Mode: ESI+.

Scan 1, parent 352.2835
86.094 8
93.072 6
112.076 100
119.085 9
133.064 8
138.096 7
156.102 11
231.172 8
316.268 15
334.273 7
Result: Composition C21H38NO3+; not identified further. Retention 4.2 min.

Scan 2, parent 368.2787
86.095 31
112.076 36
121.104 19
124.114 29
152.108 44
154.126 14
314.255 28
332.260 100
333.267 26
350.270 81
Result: Main product ions: 350.270 C21H36NO3+, 332.260 C21H34NO2+, 152.108 C9H14NO+. Composition C21H38NO4+; not identified further. Retention 3.0 min.

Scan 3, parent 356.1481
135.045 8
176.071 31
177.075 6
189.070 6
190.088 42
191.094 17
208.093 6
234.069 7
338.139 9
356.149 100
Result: C20H22NO5+; most likely C20H21NO5 as [M+H]+. No structure assigned. Retention 2.0 min.
Possible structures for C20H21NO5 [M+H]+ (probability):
COc1cc2c(cc1O)C(=O)Cc1ccc3c(c1CN(C)CC2)OCO3 30%
COc1cc2c(cc1O)CCN(C)Cc1c(ccc3c1OCO3)CC2=O 6%
Hunnemanine, COc1ccc2c(c1O)CN(C)CCc1cc3c(cc1C(=O)C2)OCO3 4%
none of these 60%

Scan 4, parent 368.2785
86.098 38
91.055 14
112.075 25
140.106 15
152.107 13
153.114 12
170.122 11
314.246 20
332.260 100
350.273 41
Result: Fragment formulas: 332.260 C21H34NO2+, 314.246 C21H32NO+, 112.075 C6H10NO+, 86.098 C5H12N+. Composition C21H38NO4+; not identified further. Retention 3.0 min.

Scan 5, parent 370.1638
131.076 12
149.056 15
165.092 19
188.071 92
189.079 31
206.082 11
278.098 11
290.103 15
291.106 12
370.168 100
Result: Main product ions: 290.103 C15H16NO5+, 188.071 C11H10NO2+, 165.092 C10H13O2+. Composition C21H24NO5+; not identified further. Retention 2.6 min.

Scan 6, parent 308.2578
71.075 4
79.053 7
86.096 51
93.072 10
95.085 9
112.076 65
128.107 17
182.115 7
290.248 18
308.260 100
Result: Main product ions: 290.248 C19H32NO+, 128.107 C7H14NO+, 112.076 C6H10NO+, 95.085 C7H11+, 93.072 C7H9+, 86.096 C5H12N+. Composition C19H34NO2+; not identified further. Retention 4.2 min.

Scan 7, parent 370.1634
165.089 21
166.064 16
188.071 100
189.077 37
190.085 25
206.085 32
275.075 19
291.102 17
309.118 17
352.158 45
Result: Fragments: 352.158 C21H22NO4+, 291.102 C19H15O3+, 190.085 C11H12NO2+, 188.071 C11H10NO2+. Composition C21H24NO5+; not identified further. Retention 2.6 min.

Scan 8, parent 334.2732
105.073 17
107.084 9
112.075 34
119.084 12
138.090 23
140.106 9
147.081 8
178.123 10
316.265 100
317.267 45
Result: Fragment formulas: 316.265 C21H34NO+, 138.090 C8H12NO+, 112.075 C6H10NO+. Composition C21H36NO2+; not identified further. Retention 3.8 min.

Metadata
MS platform: Maxis II HD Bruker q-TOF
Run type: standard
Material: 4,5-dihydroxy-10-methyloxecane-2,7-dione
Study: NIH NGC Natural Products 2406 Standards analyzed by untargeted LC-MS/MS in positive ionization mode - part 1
